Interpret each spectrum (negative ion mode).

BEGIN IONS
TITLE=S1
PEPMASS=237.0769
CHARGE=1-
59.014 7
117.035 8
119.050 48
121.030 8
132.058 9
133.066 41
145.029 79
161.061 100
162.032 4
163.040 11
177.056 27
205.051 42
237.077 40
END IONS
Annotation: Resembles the [M-H]- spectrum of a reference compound (COC(=O)C1C(c2ccc(O)cc2)C(C(=O)O)C1c1ccc(O)cc1, m/z 341.1031); the precursor differs by -C7H4O. (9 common, 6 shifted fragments) Ion C12H13O5-, neutral C12H14O5. Treat the relationship as a lead only. Energy setting: 27.5.
Peak formulas, by exact mass: 59.014: C2H3O2- | 117.035: C8H5O- | 119.050: C8H7O- | 121.030: C7H5O2- | 133.066: C9H9O- | 145.029: C9H5O2- (loss of C3H8O3) | 161.061: C10H9O2- (loss of C2H4O3) | 163.040: C9H7O3- (loss of C3H6O2) | 177.056: C10H9O3- (loss of C2H4O2) | 205.051: C11H9O4- (loss of CH4O) | 237.077: C12H13O5- (precursor)

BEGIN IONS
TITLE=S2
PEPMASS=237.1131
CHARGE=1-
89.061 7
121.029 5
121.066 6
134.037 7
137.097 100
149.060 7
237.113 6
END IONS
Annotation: C13H17O4-; most likely C13H18O4 as [M-H]-. No structure assigned. Energy setting: 27.5.
Peak formulas, by exact mass: 89.061: C4H9O2- | 121.029: C7H5O2- | 121.066: C8H9O- | 137.097: C9H13O- | 149.060: C9H9O2- (loss of C4H8O2) | 237.113: C13H17O4- (precursor)

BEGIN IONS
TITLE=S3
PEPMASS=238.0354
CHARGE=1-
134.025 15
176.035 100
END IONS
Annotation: C10H8NO6-; most likely C10H9NO6 as [M-H]-. No structure assigned. Energy setting: 27.5.
Peak formulas, by exact mass: 134.025: C7H4NO2- | 176.035: C9H6NO3- (loss of CH2O3)

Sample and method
Study organism: Oryza sativa
Instrument: Q Exactive
Project: Reference metabolome of Oryza sativa, several tissues, redundant spectra removed
